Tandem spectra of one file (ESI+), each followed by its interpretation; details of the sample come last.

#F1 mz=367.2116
109.1013 (32) C8H13+
111.0805 (23) C7H11O+
119.0864 (32) C9H11+
137.0960 (32) C9H13O+
139.0752 (31) C8H11O2+
149.0964 (27) C10H13O+
157.1006 (24) C12H13+
195.1027 (27)
199.1489 (34) C15H19+
239.1793 (41) C18H23+
249.1642 (29) C19H21+
257.1916 (36)
267.1740 (100) C19H23O+
285.1856 (82) C19H25O2+ loss of CH6O4
303.1955 (26) C19H27O3+ loss of CH2O2 + H2O
313.1797 (31) C20H25O3+ loss of 3 H2O
331.1921 (29)
349.2012 (52) C20H29O5+ loss of H2O
Result: The ion is C20H31O6+. RT = 3.9 min

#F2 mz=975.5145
127.0379 (7)
141.0177 (19) C6H5O4+
145.0495 (12) C6H9O4+
159.0284 (11) C6H7O5+
163.0594 (34) C6H11O5+
203.1778 (12)
233.1888 (9)
331.2639 (8) C22H35O2+
381.3165 (7) C27H41O+
399.3235 (7)
409.3500 (7)
421.3437 (29)
422.3497 (9)
439.3570 (84) C30H47O2+
440.3616 (37)
457.3669 (100) C30H49O3+
458.3730 (26)
597.3796 (8) C36H53O7+
Result: C48H79O20+; most likely C48H78O20 as [M+H]+. No structure assigned. RT = 4.2 min

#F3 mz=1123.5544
141.0179 (13) C6H5O4+
145.0505 (7) C6H9O4+
163.0601 (18) C6H11O5+
249.1856 (6)
379.3017 (7)
397.3118 (11) C27H41O2+
419.3327 (15) C30H43O+
425.3413 (32)
426.3459 (10)
437.3423 (88) C30H45O2+
438.3454 (27)
455.3524 (100) C30H47O3+
456.3564 (35)
457.3597 (6)
473.3625 (20) C30H49O4+
474.3656 (7)
613.3719 (6)
631.3846 (6) C36H55O9+
Result: Level 3: related to the [M+H]+ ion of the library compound, CC1(C)CC2C3=CCC4C5(C)CCC(OC6OC(C(=O)O)C(O)C(O)C6OC6OC(CO)C(O)C(O)C6O)C(C)(CO)C5CCC4(C)C3(C)CCC2(C)C(OC2OCC(O)C(OC3OC(CO)C(O)C(O)C3O)C2O)C1O, with +O (+15.9949 Da). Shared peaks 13, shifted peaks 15. That gives C53H86O25 ([M+H]+). Treat the relationship as a lead only. RT = 4.2 min

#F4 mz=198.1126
67.0539 (3)
68.0490 (3)
82.0653 (51) C5H8N+
84.0445 (13) C4H6NO+
84.0815 (7) C5H10N+
96.0133 (2)
96.0445 (98) C5H6NO+
97.0477 (6)
110.0602 (70) C6H8NO+ loss of C4H8O2
124.1115 (38) C8H14N+ loss of C2H2O3
152.1062 (100) C9H14NO+ loss of CH2O2
153.1111 (9)
157.0773 (6)
158.0831 (25)
Result: The ion is C10H16NO3+. Class: Carboxylic acids and derivatives. RT = 3.9 min

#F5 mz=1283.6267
127.0396 (8) C6H7O3+
141.0177 (9) C6H5O4+
145.0495 (39) C6H9O4+
159.0291 (7) C6H7O5+
163.0602 (64) C6H11O5+
203.1788 (6) C15H23+
217.1952 (9) C16H25+
321.0818 (12) C12H17O10+
325.1133 (28) C12H21O10+
339.0935 (10) C12H19O11+
405.3526 (20) C30H45+
406.3567 (6)
423.3628 (100) C30H47O+
424.3667 (33)
441.3741 (34) C30H49O2+
442.3763 (12)
599.3954 (15)
600.3981 (7)
Result: The ion is C60H99O29+. Class: Prenol lipids. RT = 4.4 min

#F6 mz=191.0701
89.0403 (17)
91.0534 (44) C7H7+
102.0467 (20) C8H6+•
103.0547 (20) C8H7+ loss of C3H4O3
105.0348 (38)
117.0330 (25) C8H5O+ loss of C3H6O2
118.0410 (29) C8H6O+•
119.0482 (68)
120.0567 (20) C8H8O+•
132.0559 (81)
133.0280 (52) C8H5O2+ loss of C3H6O
133.0619 (21)
135.0437 (10) C8H7O2+ loss of C3H4O
147.0445 (48) C9H7O2+ loss of C2H4O
148.0520 (100) C9H8O2+•
163.0751 (75) C10H11O2+ loss of CO
176.0439 (11)
191.0719 (33) C11H11O3+ precursor
Result: The ion is C11H11O3+. Class: Cinnamic acids and derivatives. RT = 4.3 min

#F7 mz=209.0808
91.0543 (8) C7H7+ benzyl/tropylium
103.0544 (12) C8H7+
105.0349 (8)
118.0436 (6)
119.0492 (25) C8H7O+ loss of C3H6O3
120.0566 (16) C8H8O+•
132.0569 (36) C9H8O+•
133.0286 (32) C8H5O2+ loss of C3H8O2
133.0640 (9) C9H9O+ loss of C2H4O3
147.0430 (20)
148.0517 (70) C9H8O2+•
149.0560 (7)
160.0520 (9)
163.0756 (100) C10H11O2+ loss of CH2O2
164.0781 (7)
176.0467 (8)
191.0704 (61) C11H11O3+ loss of H2O
192.0742 (7)
Result: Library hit: 3,4-Dimethoxycinnamic acid; C11H12O4; [M+H]+; COc1ccc(C=CC(=O)O)cc1OC. Class: Phenylpropanoids and polyketides / Cinnamic acids and derivatives. RT = 4.3 min

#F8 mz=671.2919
85.0275 (5) C4H5O2+
127.0383 (9) C6H7O3+
141.0178 (26) C6H5O4+
145.0490 (16) C6H9O4+
159.0291 (9) C6H7O5+
163.0594 (12) C6H11O5+
177.0381 (4)
187.1119 (14) C13H15O+
241.1936 (8)
251.1800 (7) C19H23+
269.1906 (100) C19H25O+
270.1954 (23)
287.2022 (25)
288.2054 (5)
297.1845 (4) C20H25O2+
315.1952 (15) C20H27O3+
316.2019 (5)
333.2056 (15) C20H29O4+
Result: The ion is C32H47O15+. RT = 4.1 min

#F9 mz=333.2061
137.0957 (38) C9H13O+
143.0862 (14) C11H11+
155.0854 (19) C12H11+
157.1014 (17) C12H13+
159.1179 (19)
171.1162 (17) C13H15+
209.1323 (15)
211.1492 (26)
213.1640 (14) C16H21+
231.1384 (14) C15H19O2+
241.1941 (51)
251.1800 (54) C19H23+ loss of CH6O4
257.1891 (16) C18H25O+ loss of C2H4O3
259.2059 (31) C18H27O+ loss of C2H2O3
269.1902 (100) C19H25O+ loss of CH2O2 + H2O
270.1940 (19)
287.2008 (66) C19H27O2+ loss of CH2O2
315.1962 (19) C20H27O3+ loss of H2O
Result: The ion is C20H29O4+. RT = 4.0 min

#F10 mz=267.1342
93.0454 (5) C5H5N2+
95.0594 (3)
105.0460 (13)
107.0606 (11) C6H7N2+
119.0607 (6) C7H7N2+
123.0546 (12) C6H7N2O+
134.0988 (2)
137.0708 (2)
151.0497 (3)
161.1071 (19) C10H13N2+
162.1143 (13) C10H14N2+•
179.1186 (15) C10H15N2O+ loss of C3H4O3
207.1138 (11) C11H15N2O2+ loss of C2H4O2
225.1232 (100) C11H17N2O3+ loss of C2H2O
226.1263 (12)
235.1073 (13) C12H15N2O3+ loss of CH4O
236.1131 (3)
253.1187 (30) C12H17N2O4+ loss of CH2
Result: C13H19N2O4+; most likely C13H18N2O4 as [M+H]+. No structure assigned. Class: Carboxylic acids and derivatives. RT = 4.5 min.
Structure candidates for C13H18N2O4 [M+H]+, most likely first: COC(=O)c1cc(NC(CC(C)C)C(=O)O)ccn1: 0.20; COC(=O)c1ccc(NC(CC(C)C)C(=O)O)cn1 (in silico): 0.17; something else: 0.63

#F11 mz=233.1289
118.0648 (19) C8H8N+
121.0764 (10) C7H9N2+
135.0911 (29) C8H11N2+ loss of C5H6O2
146.0606 (35) C9H8NO+ loss of C4H9NO
146.0938 (9)
147.0622 (6)
157.0751 (9) C10H9N2+ loss of C3H8O2
171.0923 (13) C11H11N2+ loss of C2H6O2
172.0999 (43) C11H12N2+•
173.1058 (14)
174.0545 (20) C10H8NO2+ loss of C3H9N
175.1216 (6)
187.1232 (39) C12H15N2+ loss of CH2O2
192.0659 (23)
200.0952 (7)
215.1182 (100) C13H15N2O+ loss of H2O
216.1200 (10)
233.1289 (9) C13H17N2O2+ precursor
Result: C13H17N2O2+; most likely C13H16N2O2 as [M+H]+. No structure assigned. RT = 4.2 min.
Structure candidates for C13H16N2O2 [M+H]+, most likely first: Cc1nc(C)c(Cc2ccc(CO)o2)nc1C (in silico): 0.12; 1-(furan-2-yl)-2-(3,5,6-trimethylpyrazin-2-yl)ethanol, Cc1nc(C)c(CC(O)c2ccco2)nc1C: 0.04; something else: 0.84

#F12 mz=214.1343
117.0691 (5) C9H9+ loss of C4H7N3
129.0698 (3) C10H9+ loss of C3H7N3
143.0709 (6)
144.0783 (8)
153.0686 (6)
154.0689 (4)
155.0578 (4)
155.0850 (15) C12H11+ loss of CH5N3
156.0865 (4)
157.0883 (7) C11H11N+•
170.0952 (6)
172.0864 (8) C10H10N3+ loss of C3H6
172.1126 (8) C12H14N+ loss of CH2N2
180.0806 (9)
182.0859 (3)
197.1069 (61) C13H13N2+ loss of NH3
198.1112 (8)
214.1340 (100) C13H16N3+ precursor
Result: C13H16N3+; most likely C13H15N3 as [M+H]+. No structure assigned. RT = 4.0 min

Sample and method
Source given for the study: food metagenome
Mass spectrometer: maXis
Method: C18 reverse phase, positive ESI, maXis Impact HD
Extract: ethanol-water
Material: food
Project: GFOP - Food - Plate1-26;28
Tags: Food, Global FoodOmics, GFOP, Beverage
MassIVE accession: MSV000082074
